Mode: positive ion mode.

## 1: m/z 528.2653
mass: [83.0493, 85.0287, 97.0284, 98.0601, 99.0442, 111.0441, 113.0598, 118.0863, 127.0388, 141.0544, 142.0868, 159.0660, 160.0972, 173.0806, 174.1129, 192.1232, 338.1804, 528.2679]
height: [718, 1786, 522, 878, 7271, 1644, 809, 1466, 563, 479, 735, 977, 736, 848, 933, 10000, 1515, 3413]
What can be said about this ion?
The ion is C22H42NO13+. Likely class: Organooxygen compounds. (p = 0.99). Observed at 57 s.
Fragment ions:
  m/z 83.0493 C5H7O+
  m/z 85.0287 C4H5O2+
  m/z 97.0284 C5H5O2+
  m/z 98.0601 C5H8NO+
  m/z 99.0442 C5H7O2+
  m/z 111.0441 C6H7O2+
  m/z 113.0598 C6H9O2+
  m/z 118.0863 C5H12NO2+
  m/z 127.0388 C6H7O3+
  m/z 141.0544 C7H9O3+
  m/z 142.0868 C7H12NO2+
  m/z 159.0660 C7H11O4+
  m/z 160.0972 C7H14NO3+
  m/z 173.0806 C8H13O4+
  m/z 174.1129 C8H16NO3+
  m/z 192.1232 C8H18NO4+
  m/z 338.1804 C14H28NO8+ (loss of C8H14O5)
  m/z 528.2679 precursor

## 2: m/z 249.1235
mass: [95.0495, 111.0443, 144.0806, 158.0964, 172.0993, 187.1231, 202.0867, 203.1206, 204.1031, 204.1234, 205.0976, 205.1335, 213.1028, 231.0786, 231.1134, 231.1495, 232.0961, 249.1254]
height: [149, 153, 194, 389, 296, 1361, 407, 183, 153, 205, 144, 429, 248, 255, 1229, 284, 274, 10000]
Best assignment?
Unassigned. Observed at 59 s.

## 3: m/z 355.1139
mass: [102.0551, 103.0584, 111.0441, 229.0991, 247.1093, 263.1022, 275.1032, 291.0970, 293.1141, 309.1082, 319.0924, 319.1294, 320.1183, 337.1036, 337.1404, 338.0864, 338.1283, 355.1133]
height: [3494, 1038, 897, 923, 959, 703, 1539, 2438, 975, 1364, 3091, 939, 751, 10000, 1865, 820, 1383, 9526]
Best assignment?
Ion C15H19N2O8+, likely [M+H]+ of C15H18N2O8; structure open. (p = 0.84). Observed at 61 s.
Fragment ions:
  m/z 102.0551 C4H8NO2+
  m/z 111.0441 C6H7O2+
  m/z 263.1022 C13H15N2O4+ (loss of C2H4O4)
  m/z 275.1032 C14H15N2O4+ (loss of CH4O4)
  m/z 291.0970 C14H15N2O5+ (loss of CH2O2 + H2O)
  m/z 293.1141 C14H17N2O5+ (loss of CH2O3)
  m/z 309.1082 C14H17N2O6+ (loss of CH2O2)
  m/z 319.0924 C15H15N2O6+ (loss of 2 H2O)
  m/z 337.1036 C15H17N2O7+ (loss of H2O)
  m/z 338.0864 C15H16NO8+ (loss of NH3)
  m/z 355.1133 precursor

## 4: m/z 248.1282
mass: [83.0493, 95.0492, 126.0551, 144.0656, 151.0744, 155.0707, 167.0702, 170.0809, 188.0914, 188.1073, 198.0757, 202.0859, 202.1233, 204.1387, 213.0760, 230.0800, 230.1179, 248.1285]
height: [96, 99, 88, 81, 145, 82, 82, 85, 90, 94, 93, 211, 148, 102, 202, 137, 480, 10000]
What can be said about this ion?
The ion is C14H18NO3+. (p = 0.97). Observed at 61 s.
Possible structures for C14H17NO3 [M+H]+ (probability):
  O=C1C=C2C(CCN3C(=O)CC4CCCCC243)O1 0.12
  O=C1CCC23C4=C(CCN2CCC3C1)COC4=O 0.06
  something else 0.82
Fragment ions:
  m/z 83.0493 C5H7O+ (loss of C9H11NO2)
  m/z 95.0492 C6H7O+ (loss of C8H11NO2)
  m/z 126.0551 C6H8NO2+ (loss of C8H10O)
  m/z 144.0656 C6H10NO3+ (loss of C8H8)
  m/z 155.0707 C8H11O3+ (loss of C6H7N)
  m/z 167.0702 C9H11O3+ (loss of C5H7N)
  m/z 170.0809 C8H12NO3+ (loss of C6H6)
  m/z 188.1073 C12H14NO+ (loss of C2H4O2)
  m/z 202.0859 C12H12NO2+ (loss of C2H6O)
  m/z 202.1233 C13H16NO+ (loss of CH2O2)
  m/z 204.1387 C13H18NO+ (loss of CO2)
  m/z 230.1179 C14H16NO2+ (loss of H2O)
  m/z 248.1285 precursor

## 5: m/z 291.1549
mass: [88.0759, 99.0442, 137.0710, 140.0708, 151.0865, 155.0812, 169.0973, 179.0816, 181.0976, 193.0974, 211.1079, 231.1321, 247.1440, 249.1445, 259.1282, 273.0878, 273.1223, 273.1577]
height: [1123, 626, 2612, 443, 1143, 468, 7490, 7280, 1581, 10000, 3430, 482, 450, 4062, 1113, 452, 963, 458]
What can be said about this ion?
Ion C12H23N2O6+, likely [M+H]+ of C12H22N2O6; structure open. (p = 0.96). Observed at 62 s.
Fragment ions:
  m/z 88.0759 C4H10NO+
  m/z 99.0442 C5H7O2+ (loss of C7H16N2O4)
  m/z 137.0710 C7H9N2O+ (loss of C5H14O5)
  m/z 140.0708 C7H10NO2+ (loss of C5H13NO4)
  m/z 151.0865 C8H11N2O+ (loss of C4H12O5)
  m/z 155.0812 C7H11N2O2+ (loss of C5H12O4)
  m/z 169.0973 C8H13N2O2+ (loss of C4H10O4)
  m/z 179.0816 C9H11N2O2+ (loss of C3H12O4)
  m/z 181.0976 C9H13N2O2+ (loss of C3H10O4)
  m/z 193.0974 C10H13N2O2+ (loss of C2H10O4)
  m/z 211.1079 C10H15N2O3+ (loss of C2H8O3)
  m/z 249.1445 C10H21N2O5+ (loss of C2H2O)
  m/z 259.1282 C11H19N2O5+ (loss of CH4O)

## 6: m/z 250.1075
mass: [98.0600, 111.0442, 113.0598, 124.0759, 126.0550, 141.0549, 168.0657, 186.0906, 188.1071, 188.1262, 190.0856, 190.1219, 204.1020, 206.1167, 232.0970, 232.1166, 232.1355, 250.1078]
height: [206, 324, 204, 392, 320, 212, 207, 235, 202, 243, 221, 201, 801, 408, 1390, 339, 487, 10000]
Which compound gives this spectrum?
The ion is C13H16NO4+. (p = 0.99). Observed at 64 s.
Fragment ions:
  m/z 98.0600 C5H8NO+ (loss of C8H8O3)
  m/z 111.0442 C6H7O2+ (loss of C7H9NO2)
  m/z 113.0598 C6H9O2+ (loss of C7H7NO2)
  m/z 124.0759 C7H10NO+ (loss of C6H6O3)
  m/z 126.0550 C6H8NO2+ (loss of C7H8O2)
  m/z 141.0549 C7H9O3+ (loss of C6H7NO)
  m/z 168.0657 C8H10NO3+ (loss of C5H6O)
  m/z 186.0906 C12H12NO+ (loss of CH2O2 + H2O)
  m/z 188.1071 C12H14NO+ (loss of CH2O3)
  m/z 190.0856 C11H12NO2+ (loss of C2H4O2)
  m/z 204.1020 C12H14NO2+ (loss of CH2O2)
  m/z 232.0970 C13H14NO3+ (loss of H2O)
  m/z 250.1078 precursor

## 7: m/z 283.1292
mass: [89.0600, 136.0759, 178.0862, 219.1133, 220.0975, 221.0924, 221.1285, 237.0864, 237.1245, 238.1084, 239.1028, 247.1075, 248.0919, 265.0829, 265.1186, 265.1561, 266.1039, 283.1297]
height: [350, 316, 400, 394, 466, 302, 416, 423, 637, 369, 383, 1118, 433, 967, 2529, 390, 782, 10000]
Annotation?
The ion is C13H19N2O5+. (p = 1.00). Observed at 75 s.
Fragment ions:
  m/z 89.0600 C4H9O2+ (loss of C9H10N2O3)
  m/z 136.0759 C8H10NO+ (loss of C5H9NO4)
  m/z 178.0862 C10H12NO2+ (loss of C3H7NO3)
  m/z 219.1133 C12H15N2O2+ (loss of CH2O2 + H2O)
  m/z 220.0975 C12H14NO3+ (loss of CH5NO2)
  m/z 221.0924 C11H13N2O3+ (loss of C2H6O2)
  m/z 221.1285 C12H17N2O2+ (loss of CH2O3)
  m/z 237.0864 C11H13N2O4+ (loss of C2H6O)
  m/z 237.1245 C12H17N2O3+ (loss of CH2O2)
  m/z 238.1084 C12H16NO4+ (loss of CH3NO)
  m/z 239.1028 C11H15N2O4+ (loss of C2H4O)
  m/z 247.1075 C13H15N2O3+ (loss of 2 H2O)
  m/z 248.0919 C13H14NO4+ (loss of H2O + NH3)
  m/z 265.1186 C13H17N2O4+ (loss of H2O)
  m/z 283.1297 precursor

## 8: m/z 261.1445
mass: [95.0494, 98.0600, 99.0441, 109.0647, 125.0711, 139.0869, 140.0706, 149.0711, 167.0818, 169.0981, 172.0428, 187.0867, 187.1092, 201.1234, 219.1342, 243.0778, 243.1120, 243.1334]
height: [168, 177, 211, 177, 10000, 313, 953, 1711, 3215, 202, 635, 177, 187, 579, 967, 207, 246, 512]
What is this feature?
Ion C11H21N2O5+, likely [M+H]+ of C11H20N2O5; structure open. (p = 0.89). Observed at 77 s.
Fragment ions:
  m/z 125.0711 C6H9N2O+ (loss of C5H12O4)
  m/z 140.0706 C7H10NO2+ (loss of C4H11NO3)
  m/z 149.0711 C8H9N2O+ (loss of C3H12O4)
  m/z 167.0818 C8H11N2O2+ (loss of C3H10O3)
  m/z 201.1234 C9H17N2O3+ (loss of C2H4O2)
  m/z 219.1342 C9H19N2O4+ (loss of C2H2O)
  m/z 243.1334 C11H19N2O4+ (loss of H2O)

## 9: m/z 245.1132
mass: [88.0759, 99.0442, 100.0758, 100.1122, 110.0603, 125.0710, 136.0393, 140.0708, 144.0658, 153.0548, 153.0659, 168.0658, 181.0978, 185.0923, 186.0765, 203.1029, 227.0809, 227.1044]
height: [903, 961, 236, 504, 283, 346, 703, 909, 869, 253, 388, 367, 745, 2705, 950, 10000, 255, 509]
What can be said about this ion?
The ion is C10H17N2O5+. Likely class: Carboxylic acids and derivatives. (p = 1.00). Observed at 79 s.
Fragment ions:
  m/z 88.0759 C4H10NO+ (loss of C6H7NO4)
  m/z 99.0442 C5H7O2+ (loss of C5H10N2O3)
  m/z 100.1122 C6H14N+ (loss of C4H3NO5)
  m/z 136.0393 C7H6NO2+ (loss of C3H11NO3)
  m/z 140.0708 C7H10NO2+ (loss of C3H7NO3)
  m/z 144.0658 C6H10NO3+ (loss of C4H7NO2)
  m/z 181.0978 C9H13N2O2+ (loss of CH2O2 + H2O)
  m/z 185.0923 C8H13N2O3+ (loss of C2H4O2)
  m/z 186.0765 C8H12NO4+ (loss of C2H5NO)
  m/z 203.1029 C8H15N2O4+ (loss of C2H2O)

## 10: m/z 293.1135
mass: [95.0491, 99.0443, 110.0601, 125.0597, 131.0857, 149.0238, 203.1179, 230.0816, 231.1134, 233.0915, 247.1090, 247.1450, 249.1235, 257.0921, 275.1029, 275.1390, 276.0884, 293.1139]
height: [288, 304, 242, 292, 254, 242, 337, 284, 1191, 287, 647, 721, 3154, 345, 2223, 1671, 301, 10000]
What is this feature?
The ion is C14H17N2O5+. (p = 0.99). Observed at 80 s.
Fragment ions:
  m/z 95.0491 C6H7O+ (loss of C8H10N2O4)
  m/z 99.0443 C5H7O2+ (loss of C9H10N2O3)
  m/z 110.0601 C6H8NO+ (loss of C8H9NO4)
  m/z 125.0597 C7H9O2+ (loss of C7H8N2O3)
  m/z 131.0857 C10H11+ (loss of C4H6N2O5)
  m/z 149.0238 C8H5O3+ (loss of C6H12N2O2)
  m/z 203.1179 C12H15N2O+ (loss of C2H2O4)
  m/z 230.0816 C13H12NO3+ (loss of CH5NO2)
  m/z 231.1134 C13H15N2O2+ (loss of CH2O3)
  m/z 233.0915 C12H13N2O3+ (loss of C2H4O2)
  m/z 249.1235 C13H17N2O3+ (loss of CO2)
  m/z 257.0921 C14H13N2O3+ (loss of 2 H2O)
  m/z 275.1029 C14H15N2O4+ (loss of H2O)
  m/z 293.1139 precursor

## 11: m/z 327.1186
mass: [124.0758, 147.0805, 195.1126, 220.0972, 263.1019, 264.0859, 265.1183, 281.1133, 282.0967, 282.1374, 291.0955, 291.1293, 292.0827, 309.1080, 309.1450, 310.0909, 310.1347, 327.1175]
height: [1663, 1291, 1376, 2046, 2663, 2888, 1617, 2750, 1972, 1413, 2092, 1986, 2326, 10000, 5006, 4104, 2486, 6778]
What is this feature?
The ion is C14H19N2O7+. (p = 0.95). Observed at 87 s.
Fragment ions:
  m/z 124.0758 C7H10NO+
  m/z 147.0805 C10H11O+ (loss of C4H8N2O6)
  m/z 195.1126 C10H15N2O2+ (loss of C4H4O5)
  m/z 220.0972 C12H14NO3+ (loss of C2H5NO4)
  m/z 263.1019 C13H15N2O4+ (loss of CH2O2 + H2O)
  m/z 264.0859 C13H14NO5+ (loss of CH5NO2)
  m/z 265.1183 C13H17N2O4+ (loss of CH2O3)
  m/z 281.1133 C13H17N2O5+ (loss of CH2O2)
  m/z 282.0967 C13H16NO6+ (loss of CH3NO)
  m/z 292.0827 C14H14NO6+ (loss of H2O + NH3)
  m/z 309.1080 C14H17N2O6+ (loss of H2O)
  m/z 327.1175 precursor

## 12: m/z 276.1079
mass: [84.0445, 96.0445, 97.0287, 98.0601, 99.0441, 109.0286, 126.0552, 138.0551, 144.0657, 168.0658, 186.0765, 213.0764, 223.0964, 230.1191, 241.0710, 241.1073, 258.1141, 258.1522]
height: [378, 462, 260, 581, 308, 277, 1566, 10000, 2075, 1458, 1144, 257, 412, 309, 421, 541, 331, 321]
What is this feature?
The ion is C11H18NO7+. (p = 1.00). Observed at 90 s.
Fragment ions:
  m/z 96.0445 C5H6NO+ (loss of C6H12O6)
  m/z 98.0601 C5H8NO+ (loss of C6H10O6)
  m/z 126.0552 C6H8NO2+ (loss of C5H10O5)
  m/z 138.0551 C7H8NO2+ (loss of C4H10O5)
  m/z 144.0657 C6H10NO3+ (loss of C5H8O4)
  m/z 168.0658 C8H10NO3+ (loss of C3H8O4)
  m/z 186.0765 C8H12NO4+ (loss of C3H6O3)
  m/z 241.0710 C11H13O6+ (loss of H2O + NH3)

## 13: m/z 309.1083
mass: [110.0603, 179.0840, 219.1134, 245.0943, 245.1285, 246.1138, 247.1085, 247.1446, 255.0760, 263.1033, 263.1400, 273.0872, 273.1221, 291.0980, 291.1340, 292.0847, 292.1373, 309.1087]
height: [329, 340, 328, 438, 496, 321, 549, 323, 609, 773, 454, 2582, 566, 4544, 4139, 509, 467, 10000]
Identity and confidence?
The ion is C14H17N2O6+. (p = 1.00). Observed at 92 s.
Fragment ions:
  m/z 110.0603 C6H8NO+ (loss of C8H9NO5)
  m/z 219.1134 C12H15N2O2+ (loss of C2H2O4)
  m/z 247.1085 C13H15N2O3+ (loss of CH2O3)
  m/z 255.0760 C14H11N2O3+ (loss of 3 H2O)
  m/z 263.1033 C13H15N2O4+ (loss of CH2O2)
  m/z 273.0872 C14H13N2O4+ (loss of 2 H2O)
  m/z 291.0980 C14H15N2O5+ (loss of H2O)
  m/z 309.1087 precursor

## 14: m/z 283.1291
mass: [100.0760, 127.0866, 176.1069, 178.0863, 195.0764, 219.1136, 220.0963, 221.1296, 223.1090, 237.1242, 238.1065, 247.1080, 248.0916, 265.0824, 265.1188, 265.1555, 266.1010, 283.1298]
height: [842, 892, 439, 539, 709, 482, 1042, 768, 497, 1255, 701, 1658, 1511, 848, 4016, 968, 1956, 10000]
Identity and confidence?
The ion is C13H19N2O5+. (p = 1.00). Observed at 99 s.
Fragment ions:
  m/z 100.0760 C5H10NO+ (loss of C8H9NO4)
  m/z 127.0866 C6H11N2O+ (loss of C7H8O4)
  m/z 176.1069 C11H14NO+ (loss of C2H5NO4)
  m/z 178.0863 C10H12NO2+ (loss of C3H7NO3)
  m/z 195.0764 C9H11N2O3+ (loss of C4H8O2)
  m/z 219.1136 C12H15N2O2+ (loss of CH2O2 + H2O)
  m/z 220.0963 C12H14NO3+ (loss of CH5NO2)
  m/z 221.1296 C12H17N2O2+ (loss of CH2O3)
  m/z 237.1242 C12H17N2O3+ (loss of CH2O2)
  m/z 247.1080 C13H15N2O3+ (loss of 2 H2O)
  m/z 248.0916 C13H14NO4+ (loss of H2O + NH3)
  m/z 265.1188 C13H17N2O4+ (loss of H2O)
  m/z 283.1298 precursor

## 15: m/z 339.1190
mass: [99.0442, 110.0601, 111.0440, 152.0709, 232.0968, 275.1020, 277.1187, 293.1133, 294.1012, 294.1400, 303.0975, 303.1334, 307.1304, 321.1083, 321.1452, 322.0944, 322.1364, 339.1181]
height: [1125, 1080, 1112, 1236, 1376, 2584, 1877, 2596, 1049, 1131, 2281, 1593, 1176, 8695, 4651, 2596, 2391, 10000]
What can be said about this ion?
The ion is C15H19N2O7+. (p = 0.95). Observed at 101 s.
Fragment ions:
  m/z 99.0442 C5H7O2+
  m/z 110.0601 C6H8NO+
  m/z 111.0440 C6H7O2+
  m/z 152.0709 C8H10NO2+ (loss of C7H9NO5)
  m/z 232.0968 C13H14NO3+ (loss of C2H5NO4)
  m/z 275.1020 C14H15N2O4+ (loss of CH2O2 + H2O)
  m/z 277.1187 C14H17N2O4+ (loss of CH2O3)
  m/z 293.1133 C14H17N2O5+ (loss of CH2O2)
  m/z 303.0975 C15H15N2O5+ (loss of 2 H2O)
  m/z 321.1083 C15H17N2O6+ (loss of H2O)
  m/z 339.1181 precursor

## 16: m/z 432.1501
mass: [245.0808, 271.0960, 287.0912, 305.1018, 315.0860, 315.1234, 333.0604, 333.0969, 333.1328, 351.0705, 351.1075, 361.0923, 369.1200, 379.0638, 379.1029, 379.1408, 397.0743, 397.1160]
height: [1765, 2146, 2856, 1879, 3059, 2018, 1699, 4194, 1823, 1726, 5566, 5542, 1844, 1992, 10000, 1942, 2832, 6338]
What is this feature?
Ion C18H26NO11+, likely [M+NH4]+ of C18H22O11; structure open. (p = 0.96). Observed at 105 s.
Fragment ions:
  m/z 271.0960 C16H15O4+ (loss of C2H11NO7)
  m/z 287.0912 C16H15O5+ (loss of C2H11NO6)
  m/z 305.1018 C16H17O6+ (loss of C2H9NO5)
  m/z 315.0860 C17H15O6+ (loss of CH11NO5)
  m/z 333.0604 C16H13O8+ (loss of C2H13NO3)
  m/z 333.0969 C17H17O7+ (loss of CH9NO4)
  m/z 351.0705 C16H15O9+ (loss of C2H11NO2)
  m/z 351.1075 C17H19O8+ (loss of CH7NO3)
  m/z 361.0923 C18H17O8+ (loss of H9NO3)
  m/z 379.1029 C18H19O9+ (loss of 2 H2O + NH3)

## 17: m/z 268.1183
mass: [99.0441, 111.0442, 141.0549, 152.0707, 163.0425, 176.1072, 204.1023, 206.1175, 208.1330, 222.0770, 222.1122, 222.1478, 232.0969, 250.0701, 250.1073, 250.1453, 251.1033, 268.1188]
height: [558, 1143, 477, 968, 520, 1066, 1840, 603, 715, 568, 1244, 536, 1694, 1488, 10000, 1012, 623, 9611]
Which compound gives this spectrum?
Ion C13H18NO5+, likely [M+H]+ of C13H17NO5; structure open. (p = 0.91). Observed at 107 s.
Fragment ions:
  m/z 99.0441 C5H7O2+ (loss of C8H11NO3)
  m/z 111.0442 C6H7O2+ (loss of C7H11NO3)
  m/z 141.0549 C7H9O3+ (loss of C6H9NO2)
  m/z 152.0707 C8H10NO2+ (loss of C5H8O3)
  m/z 176.1072 C11H14NO+ (loss of C2H4O4)
  m/z 204.1023 C12H14NO2+ (loss of CH2O2 + H2O)
  m/z 206.1175 C12H16NO2+ (loss of CH2O3)
  m/z 222.0770 C11H12NO4+ (loss of C2H6O)
  m/z 222.1122 C12H16NO3+ (loss of CH2O2)
  m/z 232.0969 C13H14NO3+ (loss of 2 H2O)
  m/z 250.1073 C13H16NO4+ (loss of H2O)
  m/z 268.1188 precursor

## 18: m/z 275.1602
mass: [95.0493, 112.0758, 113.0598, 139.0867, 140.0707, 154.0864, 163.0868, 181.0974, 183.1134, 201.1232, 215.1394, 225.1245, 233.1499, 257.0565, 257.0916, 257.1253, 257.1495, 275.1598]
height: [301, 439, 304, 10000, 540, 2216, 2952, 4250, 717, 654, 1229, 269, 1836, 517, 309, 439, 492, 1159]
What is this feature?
The ion is C12H23N2O5+. (p = 0.95). Observed at 114 s.
Fragment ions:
  m/z 112.0758 C6H10NO+ (loss of C6H13NO4)
  m/z 139.0867 C7H11N2O+ (loss of C5H12O4)
  m/z 140.0707 C7H10NO2+ (loss of C5H13NO3)
  m/z 154.0864 C8H12NO2+ (loss of C4H11NO3)
  m/z 163.0868 C9H11N2O+ (loss of C3H12O4)
  m/z 181.0974 C9H13N2O2+ (loss of C3H10O3)
  m/z 183.1134 C9H15N2O2+ (loss of C3H8O3)
  m/z 201.1232 C9H17N2O3+ (loss of C3H6O2)
  m/z 215.1394 C10H19N2O3+ (loss of C2H4O2)
  m/z 233.1499 C10H21N2O4+ (loss of C2H2O)
  m/z 257.1495 C12H21N2O4+ (loss of H2O)
  m/z 275.1598 precursor

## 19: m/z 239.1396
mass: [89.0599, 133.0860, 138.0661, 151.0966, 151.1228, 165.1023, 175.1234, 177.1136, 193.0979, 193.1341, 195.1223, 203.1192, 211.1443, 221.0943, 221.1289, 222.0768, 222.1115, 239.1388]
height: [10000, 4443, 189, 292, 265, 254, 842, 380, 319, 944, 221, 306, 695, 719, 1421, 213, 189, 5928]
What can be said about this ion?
Ion C12H19N2O3+, likely [M+H]+ of C12H18N2O3; structure open. (p = 0.84). Observed at 120 s.
Possible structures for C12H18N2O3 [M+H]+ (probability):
  Secobarbital, C=CCC1(C(C)CCC)C(O)=NC(=O)N=C1O 0.15
  something else 0.85
Fragment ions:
  m/z 175.1234 C11H15N2+ (loss of CH2O2 + H2O)
  m/z 193.1341 C11H17N2O+ (loss of CH2O2)
  m/z 211.1443 C11H19N2O2+ (loss of CO)
  m/z 221.1289 C12H17N2O2+ (loss of H2O)
  m/z 239.1388 precursor

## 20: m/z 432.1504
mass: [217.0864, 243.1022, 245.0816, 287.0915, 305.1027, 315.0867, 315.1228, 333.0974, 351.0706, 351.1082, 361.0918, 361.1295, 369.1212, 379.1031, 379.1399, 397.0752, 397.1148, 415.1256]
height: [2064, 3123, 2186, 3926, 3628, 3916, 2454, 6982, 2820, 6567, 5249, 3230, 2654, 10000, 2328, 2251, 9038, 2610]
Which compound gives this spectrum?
Ion C18H26NO11+, likely [M+NH4]+ of C18H22O11; structure open. (p = 0.96). Observed at 126 s.
Fragment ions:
  m/z 217.0864 C13H13O3+
  m/z 243.1022 C15H15O3+ (loss of C3H11NO8)
  m/z 287.0915 C16H15O5+ (loss of C2H11NO6)
  m/z 305.1027 C16H17O6+ (loss of C2H9NO5)
  m/z 315.0867 C17H15O6+ (loss of CH11NO5)
  m/z 333.0974 C17H17O7+ (loss of CH9NO4)
  m/z 351.0706 C16H15O9+ (loss of C2H11NO2)
  m/z 351.1082 C17H19O8+ (loss of CH7NO3)
  m/z 361.0918 C18H17O8+ (loss of H9NO3)
  m/z 379.1031 C18H19O9+ (loss of 2 H2O + NH3)

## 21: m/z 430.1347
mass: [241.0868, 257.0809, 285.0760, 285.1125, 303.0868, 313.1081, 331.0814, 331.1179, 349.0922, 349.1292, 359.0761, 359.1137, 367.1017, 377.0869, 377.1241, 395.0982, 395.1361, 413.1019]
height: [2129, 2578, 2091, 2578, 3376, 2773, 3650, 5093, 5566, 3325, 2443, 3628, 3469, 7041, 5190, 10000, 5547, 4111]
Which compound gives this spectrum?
Ion C18H24NO11+, likely [M+NH4]+ of C18H20O11; structure open. (p = 0.95). Observed at 133 s.
Fragment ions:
  m/z 241.0868 C15H13O3+ (loss of C3H11NO8)
  m/z 257.0809 C15H13O4+ (loss of C3H11NO7)
  m/z 285.0760 C16H13O5+ (loss of C2H11NO6)
  m/z 285.1125 C17H17O4+ (loss of CH7NO7)
  m/z 303.0868 C16H15O6+ (loss of C2H9NO5)
  m/z 331.0814 C17H15O7+ (loss of CH9NO4)
  m/z 349.0922 C17H17O8+ (loss of CH7NO3)
  m/z 359.0761 C18H15O8+ (loss of H9NO3)
  m/z 367.1017 C17H19O9+ (loss of CH5NO2)
  m/z 377.0869 C18H17O9+ (loss of 2 H2O + NH3)
  m/z 395.0982 C18H19O10+ (loss of H2O + NH3)

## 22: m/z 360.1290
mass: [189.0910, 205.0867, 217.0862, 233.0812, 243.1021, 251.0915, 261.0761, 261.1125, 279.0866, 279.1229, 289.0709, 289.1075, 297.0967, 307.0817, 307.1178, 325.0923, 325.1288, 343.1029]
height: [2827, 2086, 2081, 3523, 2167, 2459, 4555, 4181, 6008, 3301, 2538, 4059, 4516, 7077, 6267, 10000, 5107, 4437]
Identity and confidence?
Ion C15H22NO9+, likely [M+NH4]+ of C15H18O9; structure open. (p = 0.99). Observed at 133 s.
Fragment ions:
  m/z 189.0910 C12H13O2+ (loss of C3H9NO7)
  m/z 205.0867 C12H13O3+ (loss of C3H9NO6)
  m/z 217.0862 C13H13O3+ (loss of C2H9NO6)
  m/z 233.0812 C13H13O4+ (loss of C2H9NO5)
  m/z 251.0915 C13H15O5+ (loss of C2H7NO4)
  m/z 261.0761 C14H13O5+ (loss of CH9NO4)
  m/z 279.0866 C14H15O6+ (loss of CH7NO3)
  m/z 289.0709 C15H13O6+ (loss of H9NO3)
  m/z 297.0967 C14H17O7+ (loss of CH5NO2)
  m/z 307.0817 C15H15O7+ (loss of 2 H2O + NH3)
  m/z 325.0923 C15H17O8+ (loss of H2O + NH3)
  m/z 343.1029 C15H19O9+ (loss of NH3)

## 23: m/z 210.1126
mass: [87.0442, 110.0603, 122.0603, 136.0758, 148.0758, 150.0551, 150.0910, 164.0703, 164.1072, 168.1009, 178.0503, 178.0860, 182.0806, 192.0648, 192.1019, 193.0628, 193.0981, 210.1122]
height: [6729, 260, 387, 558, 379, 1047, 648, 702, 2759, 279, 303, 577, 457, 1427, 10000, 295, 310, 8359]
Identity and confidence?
Ion C11H16NO3+, likely [M+H]+ of C11H15NO3; structure open. (p = 0.85). Observed at 142 s.
Fragment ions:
  m/z 87.0442 C4H7O2+ (loss of C7H9NO)
  m/z 136.0758 C8H10NO+ (loss of C3H6O2)
  m/z 150.0551 C8H8NO2+ (loss of C3H8O)
  m/z 150.0910 C9H12NO+ (loss of C2H4O2)
  m/z 164.0703 C9H10NO2+ (loss of C2H6O)
  m/z 164.1072 C10H14NO+ (loss of CH2O2)
  m/z 178.0860 C10H12NO2+ (loss of CH4O)
  m/z 182.0806 C9H12NO3+ (loss of C2H4)
  m/z 192.1019 C11H14NO2+ (loss of H2O)
  m/z 210.1122 precursor

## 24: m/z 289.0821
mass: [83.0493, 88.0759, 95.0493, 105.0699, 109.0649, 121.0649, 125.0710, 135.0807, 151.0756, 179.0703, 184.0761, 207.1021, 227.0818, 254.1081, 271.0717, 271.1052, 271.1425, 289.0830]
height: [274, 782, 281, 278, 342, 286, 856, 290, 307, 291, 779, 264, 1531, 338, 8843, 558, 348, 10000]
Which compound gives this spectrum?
Ion formula probably C14H13N2O5+. (p = 0.63). Observed at 153 s.
Fragment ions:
  m/z 125.0710 C6H9N2O+ (loss of C8H4O4)
  m/z 184.0761 C12H10NO+ (loss of C2H3NO4)
  m/z 227.0818 C13H11N2O2+ (loss of CH2O3)
  m/z 271.0717 C14H11N2O4+ (loss of H2O)
  m/z 289.0830 precursor

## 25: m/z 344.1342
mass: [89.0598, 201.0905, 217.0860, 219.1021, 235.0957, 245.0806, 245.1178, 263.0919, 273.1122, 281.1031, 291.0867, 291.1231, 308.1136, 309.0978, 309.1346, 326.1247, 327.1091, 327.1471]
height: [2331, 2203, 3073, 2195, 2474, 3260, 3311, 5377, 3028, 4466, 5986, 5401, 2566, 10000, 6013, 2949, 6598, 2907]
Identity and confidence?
The ion is C15H22NO8+. (p = 1.00). Observed at 154 s.
Fragment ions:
  m/z 89.0598 C4H9O2+
  m/z 201.0905 C13H13O2+ (loss of C2H9NO6)
  m/z 217.0860 C13H13O3+ (loss of C2H9NO5)
  m/z 219.1021 C13H15O3+ (loss of C2H7NO5)
  m/z 235.0957 C13H15O4+ (loss of C2H7NO4)
  m/z 245.0806 C14H13O4+ (loss of CH9NO4)
  m/z 263.0919 C14H15O5+ (loss of CH7NO3)
  m/z 281.1031 C14H17O6+ (loss of CH5NO2)
  m/z 291.0867 C15H15O6+ (loss of 2 H2O + NH3)
  m/z 308.1136 C15H18NO6+ (loss of 2 H2O)
  m/z 309.0978 C15H17O7+ (loss of H2O + NH3)
  m/z 326.1247 C15H20NO7+ (loss of H2O)

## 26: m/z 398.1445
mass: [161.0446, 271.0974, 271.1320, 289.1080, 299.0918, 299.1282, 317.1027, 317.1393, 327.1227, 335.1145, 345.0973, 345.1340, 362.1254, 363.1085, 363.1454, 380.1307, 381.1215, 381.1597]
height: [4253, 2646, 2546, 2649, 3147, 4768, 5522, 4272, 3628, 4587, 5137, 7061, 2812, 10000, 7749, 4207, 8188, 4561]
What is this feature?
The ion is C18H24NO9+. (p = 0.95). Observed at 194 s.
Fragment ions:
  m/z 161.0446 C6H9O5+
  m/z 271.0974 C16H15O4+ (loss of C2H9NO5)
  m/z 289.1080 C16H17O5+ (loss of C2H7NO4)
  m/z 299.0918 C17H15O5+ (loss of CH9NO4)
  m/z 317.1027 C17H17O6+ (loss of CH7NO3)
  m/z 345.0973 C18H17O7+ (loss of 2 H2O + NH3)
  m/z 363.1085 C18H19O8+ (loss of H2O + NH3)

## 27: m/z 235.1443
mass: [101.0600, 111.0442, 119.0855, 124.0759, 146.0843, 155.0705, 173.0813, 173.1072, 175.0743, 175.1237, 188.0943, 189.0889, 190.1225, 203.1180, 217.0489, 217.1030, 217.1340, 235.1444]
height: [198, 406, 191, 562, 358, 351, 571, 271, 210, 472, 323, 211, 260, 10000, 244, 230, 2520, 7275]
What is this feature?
Ion C13H19N2O2+, likely [M+H]+ of C13H18N2O2; structure open. (p = 0.71). Observed at 202 s.
Fragment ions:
  m/z 111.0442 C6H7O2+ (loss of C7H12N2)
  m/z 124.0759 C7H10NO+ (loss of C6H9NO)
  m/z 175.1237 C11H15N2+ (loss of C2H4O2)
  m/z 203.1180 C12H15N2O+ (loss of CH4O)
  m/z 217.1340 C13H17N2O+ (loss of H2O)
  m/z 235.1444 precursor

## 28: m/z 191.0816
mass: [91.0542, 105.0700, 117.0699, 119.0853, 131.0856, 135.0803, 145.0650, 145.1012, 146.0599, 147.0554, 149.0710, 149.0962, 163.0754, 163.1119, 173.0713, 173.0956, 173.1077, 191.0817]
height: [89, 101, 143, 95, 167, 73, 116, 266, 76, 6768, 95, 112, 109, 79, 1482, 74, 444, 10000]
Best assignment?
Ion C10H11N2O2+, likely [M+H]+ of C10H10N2O2; structure open. (p = 0.90). Observed at 212 s.
Possible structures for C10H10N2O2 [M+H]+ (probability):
  3-(2-Hydroxyethyl)quinazolin-4(3H)-one, O=c1c2ccccc2ncn1CCO 0.11
  2-[(1S)-1-hydroxyethyl]-1H-quinazolin-4-one, CC(O)c1nc(O)c2ccccc2n1 0.05
  something else 0.84
Fragment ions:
  m/z 147.0554 C8H7N2O+ (loss of C2H4O)
  m/z 173.0713 C10H9N2O+ (loss of H2O)
  m/z 191.0817 precursor

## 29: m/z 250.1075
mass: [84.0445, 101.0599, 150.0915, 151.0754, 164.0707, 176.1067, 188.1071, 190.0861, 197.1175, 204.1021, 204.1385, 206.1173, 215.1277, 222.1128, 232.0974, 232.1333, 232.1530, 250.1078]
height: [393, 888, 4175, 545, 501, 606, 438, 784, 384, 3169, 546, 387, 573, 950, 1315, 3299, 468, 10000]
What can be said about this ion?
The ion is C13H16NO4+. (p = 1.00). Observed at 226 s.
Fragment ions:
  m/z 84.0445 C4H6NO+ (loss of C9H10O3)
  m/z 101.0599 C5H9O2+ (loss of C8H7NO2)
  m/z 150.0915 C9H12NO+ (loss of C4H4O3)
  m/z 151.0754 C9H11O2+ (loss of C4H5NO2)
  m/z 164.0707 C9H10NO2+ (loss of C4H6O2)
  m/z 176.1067 C11H14NO+ (loss of C2H2O3)
  m/z 188.1071 C12H14NO+ (loss of CH2O3)
  m/z 190.0861 C11H12NO2+ (loss of C2H4O2)
  m/z 204.1021 C12H14NO2+ (loss of CH2O2)
  m/z 206.1173 C12H16NO2+ (loss of CO2)
  m/z 222.1128 C12H16NO3+ (loss of CO)
  m/z 232.0974 C13H14NO3+ (loss of H2O)
  m/z 250.1078 precursor

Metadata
Source given for the study: Ocean Environmental Samples
Instrument: Q Exactive
Method: Q Exactive
Project: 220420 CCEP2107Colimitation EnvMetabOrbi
